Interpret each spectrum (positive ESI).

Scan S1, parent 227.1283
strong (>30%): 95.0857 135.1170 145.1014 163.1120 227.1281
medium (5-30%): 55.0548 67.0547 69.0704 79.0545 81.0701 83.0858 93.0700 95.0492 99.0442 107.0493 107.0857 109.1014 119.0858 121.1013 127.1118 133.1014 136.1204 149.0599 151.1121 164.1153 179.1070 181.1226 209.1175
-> Level 3: related to the [M+H]+ ion of Dodecanedioic acid, O=C(O)CCCCCCCCCCC(=O)O, with -H4 (-4.0313 Da). 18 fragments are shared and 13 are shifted. So [M+H]+ of C12H18O4. Treat the relationship as a lead only. RT 205 s.
Peak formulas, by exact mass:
  227.1281 C12H19O4+ (precursor)
  209.1175 C12H17O3+
  181.1226 C11H17O2+
  163.1120 C11H15O+
  145.1014 C11H13+
  135.1170 C10H15+
  133.1014 C10H13+
  119.0858 C9H11+
  109.1014 C8H13+
  107.0857 C8H11+
  107.0493 C7H7O+
  95.0857 C7H11+
  95.0492 C6H7O+
  93.0700 C7H9+
  83.0858 C6H11+
  81.0701 C6H9+
  79.0545 C6H7+
  69.0704 C5H9+
  67.0547 C5H7+
  55.0548 C4H7+

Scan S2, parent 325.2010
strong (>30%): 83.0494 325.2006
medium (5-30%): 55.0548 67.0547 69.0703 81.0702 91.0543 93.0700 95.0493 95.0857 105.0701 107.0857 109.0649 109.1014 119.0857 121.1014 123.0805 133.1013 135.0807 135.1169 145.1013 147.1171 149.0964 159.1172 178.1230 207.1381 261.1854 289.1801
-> Ion formula C18H29O5+; adduct and structure open. RT 207 s.
Peak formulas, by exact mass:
  325.2006 C18H29O5+ (precursor)
  289.1801 C18H25O3+
  261.1854 C17H25O2+
  207.1381 C13H19O2+
  159.1172 C12H15+
  149.0964 C10H13O+
  147.1171 C11H15+
  145.1013 C11H13+
  135.1169 C10H15+
  135.0807 C9H11O+
  133.1013 C10H13+
  123.0805 C8H11O+
  119.0857 C9H11+
  109.1014 C8H13+
  109.0649 C7H9O+
  107.0857 C8H11+
  105.0701 C8H9+
  95.0857 C7H11+
  95.0493 C6H7O+
  93.0700 C7H9+
  91.0543 C7H7+
  83.0494 C5H7O+
  81.0702 C6H9+
  69.0703 C5H9+
  67.0547 C5H7+
  55.0548 C4H7+

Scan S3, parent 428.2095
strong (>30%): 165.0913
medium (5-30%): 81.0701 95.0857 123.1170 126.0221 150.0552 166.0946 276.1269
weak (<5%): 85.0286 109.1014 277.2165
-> Ion formula C21H34NO6S+; adduct and structure open. Likely class: Benzopyrans. RT 210 s.
Peak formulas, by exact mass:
  277.2165 C18H29O2+
  276.1269 C12H22NO4S+
  165.0913 C10H13O2+
  150.0552 C8H8NO2+
  126.0221 C2H8NO3S+
  123.1170 C9H15+
  109.1014 C8H13+
  95.0857 C7H11+
  85.0286 C4H5O2+
  81.0701 C6H9+

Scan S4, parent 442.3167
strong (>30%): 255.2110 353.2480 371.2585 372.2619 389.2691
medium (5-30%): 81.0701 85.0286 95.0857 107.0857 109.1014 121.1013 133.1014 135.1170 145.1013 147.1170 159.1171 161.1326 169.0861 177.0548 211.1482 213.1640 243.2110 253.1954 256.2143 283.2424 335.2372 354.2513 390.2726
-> Likely formula C24H40O6 ([M+NH4]+, ion C24H44NO6+). Likely class: Steroids and steroid derivatives. RT 212 s.
Peak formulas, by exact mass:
  389.2691 C24H37O4+
  371.2585 C24H35O3+
  353.2480 C24H33O2+
  283.2424 C21H31+
  243.2110 C18H27+
  213.1640 C16H21+
  211.1482 C16H19+
  177.0548 C10H9O3+
  169.0861 C9H13O3+
  161.1326 C12H17+
  159.1171 C12H15+
  147.1170 C11H15+
  145.1013 C11H13+
  135.1170 C10H15+
  133.1014 C10H13+
  109.1014 C8H13+
  107.0857 C8H11+
  95.0857 C7H11+
  85.0286 C4H5O2+
  81.0701 C6H9+
Chance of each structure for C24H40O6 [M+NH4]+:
  1b,3a,7b-Trihydroxy-5b-cholanoic acid, CC12CCC3C(C(O)CC4CC(O)CC(O)C43C)C1CCC2C(O)CCCC(=O)O, p=0.05
  CC(CC(O)C(=O)O)C1CC(O)C2C3C(O)CC4CC(O)CCC4(C)C3CCC12C, p=0.04
  CC(C(O)CC(=O)O)C1CCC2C3C(O)CC4CC(O)CCC4(C)C3CC(O)C12C, p=0.03
  none of these, p=0.88

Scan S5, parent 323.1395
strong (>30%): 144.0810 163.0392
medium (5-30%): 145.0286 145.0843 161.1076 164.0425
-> Likely formula C19H18N2O3 ([M+H]+, ion C19H19N2O3+). RT 213 s.
Peak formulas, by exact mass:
  163.0392 C9H7O3+
  161.1076 C10H13N2+
  145.0286 C9H5O2+
  144.0810 C10H10N+
Chance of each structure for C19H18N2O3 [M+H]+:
  O=C(C=Cc1ccc(O)c(O)c1)NCCc1c[nH]c2ccccc12, p=0.24
  O=C(C=Cc1ccc(O)c(O)c1)NCCc1cc2ccccc2[nH]1, p=0.08
  none of these, p=0.68

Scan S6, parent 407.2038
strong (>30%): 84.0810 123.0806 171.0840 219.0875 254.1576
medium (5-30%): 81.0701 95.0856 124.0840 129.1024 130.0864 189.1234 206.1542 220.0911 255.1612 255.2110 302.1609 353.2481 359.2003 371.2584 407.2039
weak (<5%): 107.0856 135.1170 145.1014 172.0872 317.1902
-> Likely formula C18H34N2O4S2 ([M+H]+, ion C18H35N2O4S2+). Likely class: Carboxylic acids and derivatives. RT 213 s.
Peak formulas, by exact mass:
  407.2039 C18H35N2O4S2+ (precursor)
  359.2003 C17H31N2O4S+
  317.1902 C15H29N2O3S+
  302.1609 C15H28NOS2+
  254.1576 C14H24NOS+
  219.0875 C10H19OS2+
  206.1542 C13H20NO+
  189.1234 C8H17N2O3+
  171.0840 C9H15OS+
  145.1014 C11H13+
  135.1170 C10H15+
  130.0864 C6H12NO2+
  129.1024 C6H13N2O+
  123.0806 C8H11O+
  107.0856 C8H11+
  95.0856 C7H11+
  84.0810 C5H10N+
  81.0701 C6H9+
Chance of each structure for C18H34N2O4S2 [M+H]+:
  CSCCC(CCCCC(=O)NCCCCC(NC(C)=O)C(=O)O)SC (in silico), p=0.12
  none of these, p=0.88

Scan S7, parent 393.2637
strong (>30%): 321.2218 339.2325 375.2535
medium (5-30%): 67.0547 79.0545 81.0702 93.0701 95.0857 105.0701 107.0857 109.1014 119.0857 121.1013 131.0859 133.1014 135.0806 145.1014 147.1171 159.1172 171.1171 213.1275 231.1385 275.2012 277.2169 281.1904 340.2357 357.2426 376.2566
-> Ion formula C23H37O5+; adduct and structure open. RT 217 s.
Peak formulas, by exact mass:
  375.2535 C23H35O4+
  357.2426 C23H33O3+
  339.2325 C23H31O2+
  321.2218 C23H29O+
  281.1904 C20H25O+
  277.2169 C18H29O2+
  275.2012 C18H27O2+
  231.1385 C15H19O2+
  213.1275 C15H17O+
  171.1171 C13H15+
  159.1172 C12H15+
  147.1171 C11H15+
  145.1014 C11H13+
  135.0806 C9H11O+
  133.1014 C10H13+
  131.0859 C10H11+
  119.0857 C9H11+
  109.1014 C8H13+
  107.0857 C8H11+
  105.0701 C8H9+
  95.0857 C7H11+
  93.0701 C7H9+
  81.0702 C6H9+
  79.0545 C6H7+
  67.0547 C5H7+

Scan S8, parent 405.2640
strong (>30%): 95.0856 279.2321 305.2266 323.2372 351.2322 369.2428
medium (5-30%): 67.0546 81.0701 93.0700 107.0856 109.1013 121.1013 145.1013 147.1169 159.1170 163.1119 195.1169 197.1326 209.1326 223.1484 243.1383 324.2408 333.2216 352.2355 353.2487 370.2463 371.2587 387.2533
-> Formula C24H36O5, ion [M+H]+. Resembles 3a-7,12-diketo-cholanic-acid (CC(CCC(=O)O)C1CCC2C3C(=O)CC4CC(O)CCC4(C)C3CC(=O)C12C) but not peak for peak; possibly an isomer. Class: Lipids and lipid-like molecules / Steroids and steroid derivatives. RT 222 s.
Peak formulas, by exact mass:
  387.2533 C24H35O4+
  369.2428 C24H33O3+
  351.2322 C24H31O2+
  333.2216 C24H29O+
  323.2372 C23H31O+
  305.2266 C23H29+
  243.1383 C16H19O2+
  209.1326 C16H17+
  197.1326 C15H17+
  195.1169 C15H15+
  163.1119 C11H15O+
  159.1170 C12H15+
  147.1169 C11H15+
  145.1013 C11H13+
  109.1013 C8H13+
  107.0856 C8H11+
  95.0856 C7H11+
  93.0700 C7H9+

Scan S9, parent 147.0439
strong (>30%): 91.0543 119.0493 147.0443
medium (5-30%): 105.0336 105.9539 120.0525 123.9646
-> Ion formula C9H7O2+; adduct and structure open. RT 227 s.
Peak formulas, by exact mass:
  147.0443 C9H7O2+ (precursor)
  119.0493 C8H7O+
  105.0336 C7H5O+
  91.0543 C7H7+

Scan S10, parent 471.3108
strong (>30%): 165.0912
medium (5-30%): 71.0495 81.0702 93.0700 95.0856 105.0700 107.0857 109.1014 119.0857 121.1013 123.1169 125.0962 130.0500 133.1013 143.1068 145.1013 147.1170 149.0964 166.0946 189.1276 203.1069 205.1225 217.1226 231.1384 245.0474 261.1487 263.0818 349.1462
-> Ion formula C29H43O5+; adduct and structure open. RT 228 s.
Peak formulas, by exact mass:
  261.1487 C16H21O3+
  231.1384 C15H19O2+
  217.1226 C14H17O2+
  205.1225 C13H17O2+
  203.1069 C13H15O2+
  189.1276 C13H17O+
  165.0912 C10H13O2+
  149.0964 C10H13O+
  147.1170 C11H15+
  145.1013 C11H13+
  143.1068 C8H15O2+
  133.1013 C10H13+
  125.0962 C8H13O+
  123.1169 C9H15+
  119.0857 C9H11+
  109.1014 C8H13+
  107.0857 C8H11+
  105.0700 C8H9+
  95.0856 C7H11+
  93.0700 C7H9+
  81.0702 C6H9+
  71.0495 C4H7O+

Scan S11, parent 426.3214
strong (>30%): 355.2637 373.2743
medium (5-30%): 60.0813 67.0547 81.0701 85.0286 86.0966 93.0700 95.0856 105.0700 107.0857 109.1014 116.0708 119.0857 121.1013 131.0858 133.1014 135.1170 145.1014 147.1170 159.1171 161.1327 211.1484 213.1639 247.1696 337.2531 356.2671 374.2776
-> Ion formula C24H44NO5+; adduct and structure open. Likely class: Steroids and steroid derivatives. RT 228 s.
Peak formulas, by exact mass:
  373.2743 C24H37O3+
  355.2637 C24H35O2+
  337.2531 C24H33O+
  213.1639 C16H21+
  211.1484 C16H19+
  161.1327 C12H17+
  159.1171 C12H15+
  147.1170 C11H15+
  145.1014 C11H13+
  135.1170 C10H15+
  133.1014 C10H13+
  131.0858 C10H11+
  119.0857 C9H11+
  109.1014 C8H13+
  107.0857 C8H11+
  105.0700 C8H9+
  95.0856 C7H11+
  93.0700 C7H9+
  85.0286 C4H5O2+
  81.0701 C6H9+
  67.0547 C5H7+

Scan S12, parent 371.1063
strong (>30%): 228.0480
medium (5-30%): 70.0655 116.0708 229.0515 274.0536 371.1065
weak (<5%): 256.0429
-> Ion formula C19H19N2O4S+; adduct and structure open. Likely class: Carboxylic acids and derivatives. RT 229 s.
Peak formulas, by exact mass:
  371.1065 C19H19N2O4S+ (precursor)
  274.0536 C14H12NO3S+
  256.0429 C14H10NO2S+
  228.0480 C13H10NOS+
  116.0708 C5H10NO2+
  70.0655 C4H8N+

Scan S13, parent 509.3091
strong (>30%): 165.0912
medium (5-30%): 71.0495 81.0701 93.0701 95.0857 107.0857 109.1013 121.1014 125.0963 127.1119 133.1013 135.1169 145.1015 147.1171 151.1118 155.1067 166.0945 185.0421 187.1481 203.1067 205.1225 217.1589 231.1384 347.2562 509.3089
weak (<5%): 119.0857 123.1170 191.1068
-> Likely formula C26H46O8 ([M+Na]+, ion C26H46NaO8+). RT 241 s.
Peak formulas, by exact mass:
  509.3089 C26H46NaO8+ (precursor)
  347.2562 C20H36NaO3+
  231.1384 C15H19O2+
  217.1589 C15H21O+
  205.1225 C13H17O2+
  203.1067 C13H15O2+
  191.1068 C12H15O2+
  187.1481 C14H19+
  185.0421 C6H10NaO5+
  165.0912 C10H13O2+
  155.1067 C9H15O2+
  151.1118 C10H15O+
  147.1171 C11H15+
  145.1015 C11H13+
  135.1169 C10H15+
  133.1013 C10H13+
  127.1119 C8H15O+
  125.0963 C8H13O+
  123.1170 C9H15+
  119.0857 C9H11+
  109.1013 C8H13+
  107.0857 C8H11+
  95.0857 C7H11+
  93.0701 C7H9+
  81.0701 C6H9+
  71.0495 C4H7O+

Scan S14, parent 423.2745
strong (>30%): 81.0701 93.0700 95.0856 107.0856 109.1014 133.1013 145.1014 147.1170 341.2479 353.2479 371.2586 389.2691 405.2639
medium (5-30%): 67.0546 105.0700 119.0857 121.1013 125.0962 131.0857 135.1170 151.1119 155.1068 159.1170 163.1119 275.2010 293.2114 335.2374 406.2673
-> Ion formula C24H39O6+; adduct and structure open. RT 244 s.
Peak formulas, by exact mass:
  405.2639 C24H37O5+
  341.2479 C23H33O2+
  293.2114 C18H29O3+
  275.2010 C18H27O2+
  163.1119 C11H15O+
  159.1170 C12H15+
  155.1068 C9H15O2+
  151.1119 C10H15O+
  147.1170 C11H15+
  145.1014 C11H13+
  135.1170 C10H15+
  133.1013 C10H13+
  131.0857 C10H11+
  125.0962 C8H13O+
  119.0857 C9H11+
  109.1014 C8H13+
  107.0856 C8H11+
  105.0700 C8H9+
  95.0856 C7H11+
  93.0700 C7H9+
  81.0701 C6H9+
  67.0546 C5H7+

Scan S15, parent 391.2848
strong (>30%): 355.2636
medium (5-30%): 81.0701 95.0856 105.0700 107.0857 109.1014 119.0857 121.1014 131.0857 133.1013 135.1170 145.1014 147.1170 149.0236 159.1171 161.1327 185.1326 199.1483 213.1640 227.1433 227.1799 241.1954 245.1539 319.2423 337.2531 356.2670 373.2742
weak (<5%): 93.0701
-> [M+H-H2O]+ of cholic acid (C24H40O5); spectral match. CC(CCC(=O)O)C1CCC2C3C(O)CC4CC(O)CCC4(C)C3CC(O)C12C Alternative with the same formula: 1beta,3alpha,7alpha-Trihydroxy-5beta-cholan-24-oic Acid (CC(CCC(=O)O)C1CCC2C3C(O)CC4CC(O)CC(O)C4(C)C3CCC12C). Compound class: Steroids and steroid derivatives. RT 246 s.
Peak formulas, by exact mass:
  355.2636 C24H35O2+
  337.2531 C24H33O+
  319.2423 C24H31+
  245.1539 C16H21O2+
  241.1954 C18H25+
  227.1799 C17H23+
  213.1640 C16H21+
  199.1483 C15H19+
  185.1326 C14H17+
  161.1327 C12H17+
  159.1171 C12H15+
  147.1170 C11H15+
  145.1014 C11H13+
  135.1170 C10H15+
  133.1013 C10H13+
  131.0857 C10H11+
  119.0857 C9H11+
  109.1014 C8H13+
  107.0857 C8H11+
  105.0700 C8H9+
  95.0856 C7H11+

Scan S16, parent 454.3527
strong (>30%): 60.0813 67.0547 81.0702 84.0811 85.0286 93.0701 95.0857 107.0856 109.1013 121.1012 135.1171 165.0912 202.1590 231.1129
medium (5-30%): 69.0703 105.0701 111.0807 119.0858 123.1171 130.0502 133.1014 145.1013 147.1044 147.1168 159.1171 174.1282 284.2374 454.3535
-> [M+H]+ of CAR 19:2;O, C26H47NO5 (rule-based lipid annotation). RT 248 s.
Peak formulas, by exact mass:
  454.3535 C26H48NO5+ (precursor)
  202.1590 C14H20N+
  174.1282 C12H16N+
  165.0912 C10H13O2+
  159.1171 C12H15+
  147.1168 C11H15+
  147.1044 C10H13N+•
  145.1013 C11H13+
  135.1171 C10H15+
  133.1014 C10H13+
  130.0502 C5H8NO3+
  123.1171 C9H15+
  119.0858 C9H11+
  111.0807 C7H11O+
  109.1013 C8H13+
  107.0856 C8H11+
  105.0701 C8H9+
  95.0857 C7H11+
  93.0701 C7H9+
  85.0286 C4H5O2+
  84.0811 C5H10N+
  81.0702 C6H9+
  69.0703 C5H9+
  67.0547 C5H7+
  60.0813 C3H10N+

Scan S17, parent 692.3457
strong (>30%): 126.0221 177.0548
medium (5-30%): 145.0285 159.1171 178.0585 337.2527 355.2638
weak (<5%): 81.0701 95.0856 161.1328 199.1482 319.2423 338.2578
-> Likely formula C36H53NO10S ([M+H]+, ion C36H54NO10S+). Likely class: Steroids and steroid derivatives. RT 249 s.
Peak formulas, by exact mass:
  355.2638 C24H35O2+
  337.2527 C24H33O+
  319.2423 C24H31+
  199.1482 C15H19+
  177.0548 C10H9O3+
  161.1328 C12H17+
  159.1171 C12H15+
  145.0285 C9H5O2+
  126.0221 C2H8NO3S+
  95.0856 C7H11+
  81.0701 C6H9+

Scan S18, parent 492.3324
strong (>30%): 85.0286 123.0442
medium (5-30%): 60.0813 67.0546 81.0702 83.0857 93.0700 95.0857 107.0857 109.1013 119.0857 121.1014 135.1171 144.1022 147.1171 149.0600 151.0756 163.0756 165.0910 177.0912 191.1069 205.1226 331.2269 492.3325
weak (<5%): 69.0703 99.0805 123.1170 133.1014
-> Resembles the [M+H]+ spectrum of CAR 20:4 (m/z 448.3421); the precursor differs by +CO2. (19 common, 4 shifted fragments) That gives C28H45NO6 ([M+H]+). The scaffold is a hypothesis. RT 252 s.
Peak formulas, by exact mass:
  492.3325 C28H46NO6+ (precursor)
  165.0910 C10H13O2+
  163.0756 C10H11O2+
  151.0756 C9H11O2+
  149.0600 C9H9O2+
  144.1022 C7H14NO2+
  135.1171 C10H15+
  123.1170 C9H15+
  123.0442 C7H7O2+
  119.0857 C9H11+
  109.1013 C8H13+
  107.0857 C8H11+
  95.0857 C7H11+
  93.0700 C7H9+
  85.0286 C4H5O2+
  83.0857 C6H11+
  81.0702 C6H9+
  69.0703 C5H9+
  67.0546 C5H7+
  60.0813 C3H10N+

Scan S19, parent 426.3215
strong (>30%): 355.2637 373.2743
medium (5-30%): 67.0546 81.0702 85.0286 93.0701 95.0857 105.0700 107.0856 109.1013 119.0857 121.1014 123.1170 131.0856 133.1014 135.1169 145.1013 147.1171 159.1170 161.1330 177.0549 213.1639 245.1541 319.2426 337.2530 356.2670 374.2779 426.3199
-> Ion formula C24H44NO5+; adduct and structure open. RT 254 s.
Peak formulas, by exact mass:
  426.3199 C24H44NO5+ (precursor)
  373.2743 C24H37O3+
  355.2637 C24H35O2+
  337.2530 C24H33O+
  213.1639 C16H21+
  177.0549 C10H9O3+
  161.1330 C12H17+
  159.1170 C12H15+
  147.1171 C11H15+
  145.1013 C11H13+
  135.1169 C10H15+
  133.1014 C10H13+
  131.0856 C10H11+
  123.1170 C9H15+
  119.0857 C9H11+
  109.1013 C8H13+
  107.0856 C8H11+
  105.0700 C8H9+
  95.0857 C7H11+
  93.0701 C7H9+
  85.0286 C4H5O2+
  81.0702 C6H9+
  67.0546 C5H7+

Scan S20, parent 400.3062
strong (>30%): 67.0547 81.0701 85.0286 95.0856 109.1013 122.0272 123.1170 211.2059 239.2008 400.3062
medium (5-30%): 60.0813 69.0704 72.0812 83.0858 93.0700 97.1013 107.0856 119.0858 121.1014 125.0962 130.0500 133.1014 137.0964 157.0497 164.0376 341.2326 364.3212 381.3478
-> [M+H]+ of CAR 15:1;O, C22H41NO5 (rule-based lipid annotation). RT 254 s.
Peak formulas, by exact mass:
  400.3062 C22H42NO5+ (precursor)
  341.2326 C19H33O5+
  239.2008 C15H27O2+
  211.2059 C14H27O+
  157.0497 C7H9O4+
  137.0964 C9H13O+
  133.1014 C10H13+
  130.0500 C5H8NO3+
  125.0962 C8H13O+
  123.1170 C9H15+
  119.0858 C9H11+
  109.1013 C8H13+
  107.0856 C8H11+
  97.1013 C7H13+
  95.0856 C7H11+
  93.0700 C7H9+
  85.0286 C4H5O2+
  83.0858 C6H11+
  81.0701 C6H9+
  72.0812 C4H10N+
  69.0704 C5H9+
  67.0547 C5H7+
  60.0813 C3H10N+

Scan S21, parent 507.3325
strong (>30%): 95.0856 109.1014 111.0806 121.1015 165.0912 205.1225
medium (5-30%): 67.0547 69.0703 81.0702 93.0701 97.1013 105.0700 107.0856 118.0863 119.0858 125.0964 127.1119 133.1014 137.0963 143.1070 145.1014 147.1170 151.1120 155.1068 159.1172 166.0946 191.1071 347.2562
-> Best ion formula, uncertain: C29H47O7+. Another ion of the same compound would help confirm this. RT 257 s.
Peak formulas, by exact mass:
  205.1225 C13H17O2+
  191.1071 C12H15O2+
  165.0912 C10H13O2+
  159.1172 C12H15+
  155.1068 C9H15O2+
  151.1120 C10H15O+
  147.1170 C11H15+
  145.1014 C11H13+
  143.1070 C8H15O2+
  137.0963 C9H13O+
  133.1014 C10H13+
  127.1119 C8H15O+
  125.0964 C8H13O+
  119.0858 C9H11+
  111.0806 C7H11O+
  109.1014 C8H13+
  107.0856 C8H11+
  105.0700 C8H9+
  97.1013 C7H13+
  95.0856 C7H11+
  93.0701 C7H9+
  81.0702 C6H9+
  69.0703 C5H9+
  67.0547 C5H7+

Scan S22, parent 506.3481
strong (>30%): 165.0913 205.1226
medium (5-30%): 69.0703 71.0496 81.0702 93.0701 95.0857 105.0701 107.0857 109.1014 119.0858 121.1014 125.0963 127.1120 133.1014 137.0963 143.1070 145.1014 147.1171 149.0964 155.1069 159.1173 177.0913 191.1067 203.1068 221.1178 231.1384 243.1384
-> Ion formula C29H48NO6+; adduct and structure open. Likely class: Prenol lipids. RT 261 s.
Peak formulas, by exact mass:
  243.1384 C16H19O2+
  231.1384 C15H19O2+
  221.1178 C13H17O3+
  205.1226 C13H17O2+
  203.1068 C13H15O2+
  191.1067 C12H15O2+
  177.0913 C11H13O2+
  165.0913 C10H13O2+
  159.1173 C12H15+
  155.1069 C9H15O2+
  149.0964 C10H13O+
  147.1171 C11H15+
  145.1014 C11H13+
  143.1070 C8H15O2+
  137.0963 C9H13O+
  133.1014 C10H13+
  127.1120 C8H15O+
  125.0963 C8H13O+
  119.0858 C9H11+
  109.1014 C8H13+
  107.0857 C8H11+
  105.0701 C8H9+
  95.0857 C7H11+
  93.0701 C7H9+
  81.0702 C6H9+
  71.0496 C4H7O+
  69.0703 C5H9+

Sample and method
Organism or sample type: Mus musculus
Acquired on: Q Exactive
Study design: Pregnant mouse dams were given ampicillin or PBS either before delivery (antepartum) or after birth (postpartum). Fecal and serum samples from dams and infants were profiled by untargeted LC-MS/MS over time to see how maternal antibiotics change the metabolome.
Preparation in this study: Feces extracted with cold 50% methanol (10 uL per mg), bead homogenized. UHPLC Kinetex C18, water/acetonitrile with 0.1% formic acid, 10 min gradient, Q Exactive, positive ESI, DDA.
Material: feces
Method: C18 positive mode DDA Q Exactive
Data set: Maternal Infant Mouse Antibiotics
